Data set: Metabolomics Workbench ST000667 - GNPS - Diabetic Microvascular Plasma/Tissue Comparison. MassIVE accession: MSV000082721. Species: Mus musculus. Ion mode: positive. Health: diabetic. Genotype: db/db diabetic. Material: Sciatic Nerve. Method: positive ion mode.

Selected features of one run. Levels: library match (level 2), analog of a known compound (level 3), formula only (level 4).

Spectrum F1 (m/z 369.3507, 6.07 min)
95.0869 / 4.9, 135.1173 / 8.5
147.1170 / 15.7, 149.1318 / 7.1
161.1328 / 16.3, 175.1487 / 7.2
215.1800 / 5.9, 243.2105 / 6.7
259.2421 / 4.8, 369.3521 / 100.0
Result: Ion formula C27H45+; adduct and structure open. Confidence 1.00.
Peak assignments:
  m/z 369.3521 C27H45+ precursor
  m/z 259.2421 C19H31+ (loss of C8H14)
  m/z 243.2105 C18H27+ (loss of C9H18)
  m/z 215.1800 C16H23+ (loss of C11H22)
  m/z 175.1487 C13H19+ (loss of C14H26)
  m/z 161.1328 C12H17+
  m/z 149.1318 C11H17+
  m/z 147.1170 C11H15+
  m/z 135.1173 C10H15+
  m/z 95.0869 C7H11+

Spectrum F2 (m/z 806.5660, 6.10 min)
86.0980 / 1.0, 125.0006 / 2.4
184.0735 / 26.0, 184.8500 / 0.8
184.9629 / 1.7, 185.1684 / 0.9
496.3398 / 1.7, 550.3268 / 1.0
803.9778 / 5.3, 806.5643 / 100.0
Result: phosphatidylcholine; PC 38:6; C46H80NO8P; [M+H]+.
Peak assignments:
  m/z 806.5643 C46H81NO8P+ precursor
  m/z 184.0735 C5H15NO4P+
  m/z 125.0006 C2H6O4P+

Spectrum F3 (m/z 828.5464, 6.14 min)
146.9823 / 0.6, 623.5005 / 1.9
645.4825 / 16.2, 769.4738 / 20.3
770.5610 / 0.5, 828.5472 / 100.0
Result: C46H80NNaO8P+; most likely C46H80NO8P as [M+Na]+. No structure assigned. Confidence 0.92.
Peak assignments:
  m/z 828.5472 C46H80NNaO8P+ precursor
  m/z 769.4738 C43H71NaO8P+ (loss of C3H9N)

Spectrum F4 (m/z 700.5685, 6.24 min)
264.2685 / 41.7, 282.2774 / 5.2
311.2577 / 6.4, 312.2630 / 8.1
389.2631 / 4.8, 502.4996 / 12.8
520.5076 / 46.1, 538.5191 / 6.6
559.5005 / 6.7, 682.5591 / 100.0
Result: [M+H]+ of HexCer 18:1;O2/16:0, C40H77NO8 (rule-based lipid annotation).
Peak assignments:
  m/z 682.5591 C40H76NO7+ (loss of H2O)
  m/z 538.5191 C34H68NO3+ (loss of C6H10O5)
  m/z 520.5076 C34H66NO2+ (loss of C6H12O6)
  m/z 502.4996 C34H64NO+ (loss of C6H14O7)
  m/z 311.2577 C19H35O3+
  m/z 282.2774 C18H36NO+
  m/z 264.2685 C18H34N+

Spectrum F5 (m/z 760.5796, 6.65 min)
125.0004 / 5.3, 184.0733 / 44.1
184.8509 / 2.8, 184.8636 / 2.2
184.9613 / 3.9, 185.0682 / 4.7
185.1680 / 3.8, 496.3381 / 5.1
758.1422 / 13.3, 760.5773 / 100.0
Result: phosphatidylcholine; PC 34:1; C42H82NO8P; [M+H]+.
Peak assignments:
  m/z 760.5773 C42H83NO8P+ precursor
  m/z 496.3381 C24H51NO7P+
  m/z 185.0682 C8H11NO4+•
  m/z 184.0733 C5H15NO4P+
  m/z 125.0004 C2H6O4P+

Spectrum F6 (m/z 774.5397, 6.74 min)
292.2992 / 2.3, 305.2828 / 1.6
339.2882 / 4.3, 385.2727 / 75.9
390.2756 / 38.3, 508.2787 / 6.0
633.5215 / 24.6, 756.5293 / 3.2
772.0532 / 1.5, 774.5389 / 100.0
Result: C45H77NO7P+; most likely C45H76NO7P as [M+H]+. No structure assigned. Confidence 1.00.
Peak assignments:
  m/z 774.5389 C45H77NO7P+ precursor
  m/z 756.5293 C45H75NO6P+ (loss of H2O)
  m/z 390.2756 C20H41NO4P+
  m/z 339.2882 C21H39O3+

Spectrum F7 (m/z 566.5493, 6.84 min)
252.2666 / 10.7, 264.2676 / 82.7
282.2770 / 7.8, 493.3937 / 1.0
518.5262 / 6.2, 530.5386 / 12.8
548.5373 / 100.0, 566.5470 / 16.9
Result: ceramide; Cer 18:1;O2/18:0; C36H71NO3; [M+H]+.
Peak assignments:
  m/z 566.5470 C36H72NO3+ precursor
  m/z 548.5373 C36H70NO2+ (loss of H2O)
  m/z 264.2676 C18H34N+

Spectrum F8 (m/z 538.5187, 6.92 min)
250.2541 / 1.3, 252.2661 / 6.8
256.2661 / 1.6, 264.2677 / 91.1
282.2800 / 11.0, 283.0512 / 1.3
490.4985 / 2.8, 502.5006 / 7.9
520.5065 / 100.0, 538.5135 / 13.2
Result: Lipid: Cer 18:1;O2/16:0 (C34H67NO3, [M+H]+). Double-bond positions are not determined.
Peak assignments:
  m/z 520.5065 C34H66NO2+ (loss of H2O)
  m/z 502.5006 C34H64NO+ (loss of 2 H2O)
  m/z 282.2800 C18H36NO+
  m/z 264.2677 C18H34N+

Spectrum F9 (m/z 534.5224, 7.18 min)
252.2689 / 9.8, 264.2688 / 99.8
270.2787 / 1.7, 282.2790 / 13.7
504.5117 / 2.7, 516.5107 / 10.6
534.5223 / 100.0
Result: Ion formula C35H68NO2+; adduct and structure open. Confidence 1.00.
Peak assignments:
  m/z 534.5223 C35H68NO2+ precursor
  m/z 282.2790 C18H36NO+
  m/z 264.2688 C18H34N+
  m/z 252.2689 C17H34N+

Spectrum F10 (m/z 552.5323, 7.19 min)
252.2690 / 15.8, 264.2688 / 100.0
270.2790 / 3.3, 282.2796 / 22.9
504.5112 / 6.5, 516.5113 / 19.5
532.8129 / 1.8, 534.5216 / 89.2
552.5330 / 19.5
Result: Fragments are those of a ceramide. Mass fits Cer 18:1;O2/17:0, C35H69NO3, as [M+H]+.
Peak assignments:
  m/z 552.5330 C35H70NO3+ precursor
  m/z 534.5216 C35H68NO2+ (loss of H2O)
  m/z 516.5113 C35H66NO+ (loss of 2 H2O)
  m/z 504.5112 C34H66NO+ (loss of CH4O2)
  m/z 282.2796 C18H36NO+
  m/z 264.2688 C18H34N+
  m/z 252.2690 C17H34N+

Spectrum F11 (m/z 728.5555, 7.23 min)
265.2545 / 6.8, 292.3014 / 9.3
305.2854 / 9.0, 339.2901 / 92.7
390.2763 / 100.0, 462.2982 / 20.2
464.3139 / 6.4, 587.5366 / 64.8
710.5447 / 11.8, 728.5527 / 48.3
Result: C41H79NO7P+; most likely C41H78NO7P as [M+H]+. No structure assigned. Confidence 0.96.
Peak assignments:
  m/z 728.5527 C41H79NO7P+ precursor
  m/z 710.5447 C41H77NO6P+ (loss of H2O)
  m/z 464.3139 C23H47NO6P+
  m/z 462.2982 C23H45NO6P+
  m/z 390.2763 C20H41NO4P+
  m/z 339.2901 C21H39O3+
  m/z 305.2854 C21H37O+
  m/z 292.3014 C20H38N+
  m/z 265.2545 C18H33O+

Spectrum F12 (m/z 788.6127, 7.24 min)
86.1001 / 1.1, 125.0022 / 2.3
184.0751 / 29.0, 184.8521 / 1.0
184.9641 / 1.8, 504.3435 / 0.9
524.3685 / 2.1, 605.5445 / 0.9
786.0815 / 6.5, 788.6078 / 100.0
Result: Level 3: PC 36:1 | C44H86NO8P | [M+H]+. Sum composition; the individual chains are not resolved.
Peak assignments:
  m/z 524.3685 C26H55NO7P+
  m/z 184.0751 C12H10NO+

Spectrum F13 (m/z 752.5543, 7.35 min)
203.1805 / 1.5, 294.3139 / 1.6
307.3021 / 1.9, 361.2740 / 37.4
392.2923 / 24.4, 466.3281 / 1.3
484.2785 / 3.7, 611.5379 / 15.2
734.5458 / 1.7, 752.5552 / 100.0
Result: Lipid PE O-38:5 (C43H78NO7P, [M+H]+); chains and positions are not fixed. Confidence 0.99.
Peak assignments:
  m/z 752.5552 C43H79NO7P+ precursor
  m/z 734.5458 C43H77NO6P+ (loss of H2O)
  m/z 611.5379 C41H71O3+ (loss of C2H8NO4P)
  m/z 392.2923 C20H43NO4P+
  m/z 361.2740 C23H37O3+
  m/z 307.3021 C21H39O+
  m/z 294.3139 C20H40N+
  m/z 203.1805 C15H23+

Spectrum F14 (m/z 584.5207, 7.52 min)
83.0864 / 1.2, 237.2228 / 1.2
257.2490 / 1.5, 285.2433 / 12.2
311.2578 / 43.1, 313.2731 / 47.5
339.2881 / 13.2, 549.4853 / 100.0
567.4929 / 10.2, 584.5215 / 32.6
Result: DG 16:0_16:1, C35H66O5, [M+NH4]+; diacylglycerol by its class-specific fragments.
Peak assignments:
  m/z 584.5215 C35H70NO5+ precursor
  m/z 549.4853 C35H65O4+ (loss of H2O + NH3)
  m/z 339.2881 C21H39O3+
  m/z 313.2731 C19H37O3+
  m/z 311.2578 C19H35O3+
  m/z 285.2433 C17H33O3+

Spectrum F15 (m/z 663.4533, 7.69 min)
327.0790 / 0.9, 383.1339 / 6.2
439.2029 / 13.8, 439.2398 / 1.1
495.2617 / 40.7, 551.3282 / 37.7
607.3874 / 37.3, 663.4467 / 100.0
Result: Tris(2,4-di-tert-butylphenyl)phosphate, C42H63O4P, [M+H]+, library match (level 2). SMILES CC(C)(C)c1ccc(OP(=O)(Oc2ccc(C(C)(C)C)cc2C(C)(C)C)Oc2ccc(C(C)(C)C)cc2C(C)(C)C)c(C(C)(C)C)c1.
Peak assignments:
  m/z 551.3282 C34H48O4P+ (loss of C8H16)
  m/z 439.2029 C26H32O4P+

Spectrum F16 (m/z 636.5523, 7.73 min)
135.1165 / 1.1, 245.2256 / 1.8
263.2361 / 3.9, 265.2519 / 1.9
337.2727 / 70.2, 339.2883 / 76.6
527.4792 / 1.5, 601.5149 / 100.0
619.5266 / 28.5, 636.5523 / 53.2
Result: Lipid: DG 18:1_18:2 (C39H70O5, [M+NH4]+).
Peak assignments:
  m/z 636.5523 C39H74NO5+ precursor
  m/z 619.5266 C39H71O5+ (loss of NH3)
  m/z 339.2883 C21H39O3+
  m/z 337.2727 C21H37O3+

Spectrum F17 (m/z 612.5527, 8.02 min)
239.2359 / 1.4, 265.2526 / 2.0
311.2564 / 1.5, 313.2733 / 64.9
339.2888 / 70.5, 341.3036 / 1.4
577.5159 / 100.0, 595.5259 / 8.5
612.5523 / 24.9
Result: [M+NH4]+ of DG 16:0_18:1, C37H70O5 (rule-based lipid annotation). Chain lengths come from the fragments; sn-positions and double-bond positions are open.
Peak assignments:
  m/z 612.5523 C37H74NO5+ precursor
  m/z 577.5159 C37H69O4+ (loss of H2O + NH3)
  m/z 339.2888 C21H39O3+
  m/z 313.2733 C19H37O3+

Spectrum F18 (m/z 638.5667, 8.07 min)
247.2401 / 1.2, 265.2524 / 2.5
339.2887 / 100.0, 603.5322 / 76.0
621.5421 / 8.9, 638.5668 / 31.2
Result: Fragments are those of a diacylglycerol. Mass fits DG 18:1_18:1, C39H72O5, as [M+NH4]+. Chain lengths come from the fragments; sn-positions and double-bond positions are open.
Peak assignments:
  m/z 638.5668 C39H76NO5+ precursor
  m/z 621.5421 C39H73O5+ (loss of NH3)
  m/z 603.5322 C39H71O4+ (loss of H2O + NH3)
  m/z 339.2887 C21H39O3+

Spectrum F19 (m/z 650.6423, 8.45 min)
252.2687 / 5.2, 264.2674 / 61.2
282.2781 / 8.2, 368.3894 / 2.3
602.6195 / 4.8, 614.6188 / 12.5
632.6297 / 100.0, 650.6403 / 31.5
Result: Lipid: Cer 18:1;O2/24:0 (C42H83NO3, [M+H]+).
Peak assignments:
  m/z 650.6403 C42H84NO3+ precursor
  m/z 282.2781 C18H36NO+
  m/z 264.2674 C18H34N+
  m/z 252.2687 C17H34N+

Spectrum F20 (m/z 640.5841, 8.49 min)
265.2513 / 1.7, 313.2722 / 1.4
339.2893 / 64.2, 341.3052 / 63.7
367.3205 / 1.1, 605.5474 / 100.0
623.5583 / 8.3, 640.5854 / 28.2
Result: Fragments are those of a diacylglycerol. Mass fits DG 18:0_18:1, C39H74O5, as [M+NH4]+.
Peak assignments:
  m/z 640.5854 C39H78NO5+ precursor
  m/z 623.5583 C39H75O5+ (loss of NH3)
  m/z 605.5474 C39H73O4+ (loss of H2O + NH3)
  m/z 341.3052 C21H41O3+
  m/z 339.2893 C21H39O3+

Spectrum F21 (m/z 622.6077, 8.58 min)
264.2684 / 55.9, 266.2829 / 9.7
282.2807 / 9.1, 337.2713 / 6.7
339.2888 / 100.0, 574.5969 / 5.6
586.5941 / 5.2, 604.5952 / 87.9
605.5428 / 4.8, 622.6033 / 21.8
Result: Level 3: Cer 18:1;O2/22:0 | C40H79NO3 | [M+H]+. Double-bond positions are not determined.
Peak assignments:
  m/z 586.5941 C40H76NO+ (loss of 2 H2O)
  m/z 574.5969 C39H76NO+ (loss of CH4O2)
  m/z 339.2888 C21H39O3+
  m/z 282.2807 C18H36NO+
  m/z 266.2829 C18H36N+
  m/z 264.2684 C18H34N+

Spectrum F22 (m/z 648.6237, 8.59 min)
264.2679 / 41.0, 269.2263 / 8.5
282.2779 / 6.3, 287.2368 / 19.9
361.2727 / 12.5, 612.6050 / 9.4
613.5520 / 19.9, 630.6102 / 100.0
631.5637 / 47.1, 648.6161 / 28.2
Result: Head-group and chain ions give ceramide: Cer 18:1;O2/24:1, C42H81NO3, [M+H]+. Double-bond positions are not determined.
Peak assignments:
  m/z 612.6050 C42H78NO+ (loss of 2 H2O)
  m/z 287.2368 C20H31O+
  m/z 282.2779 C18H36NO+
  m/z 269.2263 C20H29+
  m/z 264.2679 C18H34N+

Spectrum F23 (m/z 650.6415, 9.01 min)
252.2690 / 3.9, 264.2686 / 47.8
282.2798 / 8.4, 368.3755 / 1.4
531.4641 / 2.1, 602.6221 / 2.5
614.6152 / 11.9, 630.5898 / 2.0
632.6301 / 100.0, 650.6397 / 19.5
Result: [M+H]+ of Cer 18:1;O2/24:0, C42H83NO3 (rule-based lipid annotation). Double-bond positions are not determined.
Peak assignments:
  m/z 650.6397 C42H84NO3+ precursor
  m/z 282.2798 C18H36NO+
  m/z 264.2686 C18H34N+

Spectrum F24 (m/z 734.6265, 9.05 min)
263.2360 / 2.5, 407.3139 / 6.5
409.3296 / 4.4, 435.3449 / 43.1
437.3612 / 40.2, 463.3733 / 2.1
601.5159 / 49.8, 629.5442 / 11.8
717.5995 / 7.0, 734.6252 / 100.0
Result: triacylglycerol; TG 42:3; C45H80O6; [M+NH4]+.
Peak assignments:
  m/z 734.6252 C45H84NO6+ precursor
  m/z 717.5995 C45H81O6+ (loss of NH3)
  m/z 601.5159 C39H69O4+ (loss of C6H15NO2)
  m/z 437.3612 C27H49O4+
  m/z 435.3449 C27H47O4+
  m/z 409.3296 C25H45O4+
  m/z 407.3139 C25H43O4+
  m/z 263.2360 C18H31O+

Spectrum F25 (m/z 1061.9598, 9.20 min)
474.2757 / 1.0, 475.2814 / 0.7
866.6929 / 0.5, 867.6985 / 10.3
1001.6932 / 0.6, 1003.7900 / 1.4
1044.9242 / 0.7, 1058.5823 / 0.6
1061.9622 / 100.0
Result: No confident match or formula.

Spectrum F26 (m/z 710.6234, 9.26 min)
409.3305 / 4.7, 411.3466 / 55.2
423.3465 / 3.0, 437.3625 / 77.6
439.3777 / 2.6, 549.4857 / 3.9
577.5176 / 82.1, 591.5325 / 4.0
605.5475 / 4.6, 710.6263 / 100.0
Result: triacylglycerol; TG 40:1; C43H80O6; [M+NH4]+.
Peak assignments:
  m/z 710.6263 C43H84NO6+ precursor
  m/z 605.5475 C39H73O4+ (loss of C4H11NO2)
  m/z 591.5325 C38H71O4+ (loss of C5H13NO2)
  m/z 577.5176 C37H69O4+ (loss of C6H15NO2)
  m/z 549.4857 C35H65O4+ (loss of C8H19NO2)
  m/z 437.3625 C27H49O4+
  m/z 411.3466 C25H47O4+
  m/z 409.3305 C25H45O4+

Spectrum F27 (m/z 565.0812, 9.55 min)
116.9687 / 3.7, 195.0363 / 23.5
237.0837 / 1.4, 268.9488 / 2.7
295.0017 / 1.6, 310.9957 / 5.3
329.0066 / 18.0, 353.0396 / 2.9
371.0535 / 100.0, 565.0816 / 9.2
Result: No annotation.

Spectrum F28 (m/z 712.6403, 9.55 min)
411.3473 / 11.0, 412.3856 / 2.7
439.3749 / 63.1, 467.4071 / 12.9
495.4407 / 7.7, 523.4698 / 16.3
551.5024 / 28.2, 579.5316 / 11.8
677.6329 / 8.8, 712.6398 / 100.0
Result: Level 3: TG 40:0 | C43H82O6 | [M+NH4]+.
Peak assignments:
  m/z 712.6398 C43H86NO6+ precursor
  m/z 579.5316 C37H71O4+ (loss of C6H15NO2)
  m/z 551.5024 C35H67O4+ (loss of C8H19NO2)
  m/z 523.4698 C33H63O4+ (loss of C10H23NO2)
  m/z 495.4407 C31H59O4+
  m/z 467.4071 C29H55O4+
  m/z 411.3473 C25H47O4+

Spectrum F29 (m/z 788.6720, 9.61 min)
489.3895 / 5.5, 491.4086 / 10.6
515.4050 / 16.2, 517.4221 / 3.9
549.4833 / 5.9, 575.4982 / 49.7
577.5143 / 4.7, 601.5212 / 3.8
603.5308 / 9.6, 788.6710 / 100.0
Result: Level 3: TG 46:4 | C49H86O6 | [M+NH4]+.
Peak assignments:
  m/z 788.6710 C49H90NO6+ precursor
  m/z 601.5212 C39H69O4+ (loss of C10H21NO2)
  m/z 517.4221 C33H57O4+
  m/z 491.4086 C31H55O4+

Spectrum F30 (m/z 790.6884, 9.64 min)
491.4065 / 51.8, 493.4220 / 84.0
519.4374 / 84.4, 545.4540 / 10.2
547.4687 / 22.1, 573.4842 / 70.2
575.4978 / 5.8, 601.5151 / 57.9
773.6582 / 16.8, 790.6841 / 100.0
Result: triacylglycerol; TG 46:3; C49H88O6; [M+NH4]+.
Peak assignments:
  m/z 790.6841 C49H92NO6+ precursor
  m/z 545.4540 C35H61O4+

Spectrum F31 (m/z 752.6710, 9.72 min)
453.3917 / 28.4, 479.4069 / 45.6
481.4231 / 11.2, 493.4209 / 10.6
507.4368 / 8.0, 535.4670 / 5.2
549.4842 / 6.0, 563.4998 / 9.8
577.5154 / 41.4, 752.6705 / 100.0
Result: Level 3: TG 43:1 | C46H86O6 | [M+NH4]+.
Peak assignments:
  m/z 752.6705 C46H90NO6+ precursor
  m/z 481.4231 C30H57O4+
  m/z 479.4069 C30H55O4+
  m/z 453.3917 C28H53O4+

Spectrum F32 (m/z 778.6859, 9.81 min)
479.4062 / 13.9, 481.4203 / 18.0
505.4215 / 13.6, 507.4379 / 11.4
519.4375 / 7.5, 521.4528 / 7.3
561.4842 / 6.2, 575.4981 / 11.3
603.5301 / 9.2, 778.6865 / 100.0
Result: triacylglycerol; TG 45:2; C48H88O6; [M+NH4]+.
Peak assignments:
  m/z 778.6865 C48H92NO6+ precursor
  m/z 507.4379 C32H59O4+

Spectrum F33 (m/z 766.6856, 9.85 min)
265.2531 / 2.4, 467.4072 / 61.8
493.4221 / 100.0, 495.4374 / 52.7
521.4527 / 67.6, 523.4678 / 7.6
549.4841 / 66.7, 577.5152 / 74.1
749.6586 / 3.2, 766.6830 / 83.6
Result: Level 3: TG 44:1 | C47H88O6 | [M+NH4]+.
Peak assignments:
  m/z 467.4072 C29H55O4+

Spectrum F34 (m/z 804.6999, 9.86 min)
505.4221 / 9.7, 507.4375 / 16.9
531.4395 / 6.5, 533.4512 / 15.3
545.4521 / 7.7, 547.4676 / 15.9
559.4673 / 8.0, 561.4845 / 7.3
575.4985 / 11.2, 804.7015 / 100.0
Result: Lipid: TG 47:3 (C50H90O6, [M+NH4]+). Sum composition; the individual chains are not resolved.
Peak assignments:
  m/z 804.7015 C50H94NO6+ precursor
  m/z 561.4845 C36H65O4+
  m/z 531.4395 C34H59O4+
  m/z 505.4221 C32H57O4+

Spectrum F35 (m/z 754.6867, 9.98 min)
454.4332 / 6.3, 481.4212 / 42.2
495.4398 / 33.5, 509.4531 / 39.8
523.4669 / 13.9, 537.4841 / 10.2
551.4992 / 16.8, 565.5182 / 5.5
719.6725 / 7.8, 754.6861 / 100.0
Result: Lipid: TG 43:0 (C46H88O6, [M+NH4]+).
Peak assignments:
  m/z 754.6861 C46H92NO6+ precursor
  m/z 565.5182 C36H69O4+ (loss of C10H23NO2)
  m/z 495.4398 C31H59O4+

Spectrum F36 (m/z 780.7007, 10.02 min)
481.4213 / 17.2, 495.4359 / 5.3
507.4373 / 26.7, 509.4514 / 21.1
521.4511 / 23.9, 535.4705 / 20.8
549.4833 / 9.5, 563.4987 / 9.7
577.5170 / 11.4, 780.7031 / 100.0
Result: triacylglycerol; TG 45:1; C48H90O6; [M+NH4]+.
Peak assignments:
  m/z 780.7031 C48H94NO6+ precursor
  m/z 577.5170 C37H69O4+
  m/z 535.4705 C34H63O4+

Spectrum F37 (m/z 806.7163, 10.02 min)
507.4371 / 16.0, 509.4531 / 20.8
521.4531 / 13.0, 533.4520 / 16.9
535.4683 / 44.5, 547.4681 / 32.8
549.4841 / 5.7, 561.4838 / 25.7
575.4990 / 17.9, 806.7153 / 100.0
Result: triacylglycerol; TG 47:2; C50H92O6; [M+NH4]+.

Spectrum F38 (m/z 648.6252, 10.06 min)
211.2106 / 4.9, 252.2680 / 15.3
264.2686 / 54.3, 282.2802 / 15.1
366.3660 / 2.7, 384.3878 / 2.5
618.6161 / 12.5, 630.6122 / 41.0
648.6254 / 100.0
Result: Cer 18:1;O2/24:1, C42H81NO3, [M+H]+; ceramide by its class-specific fragments.
Peak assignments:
  m/z 648.6254 C42H82NO3+ precursor
  m/z 618.6161 C41H80NO2+ (loss of CH2O)
  m/z 282.2802 C18H36NO+
  m/z 264.2686 C18H34N+
  m/z 252.2680 C17H34N+
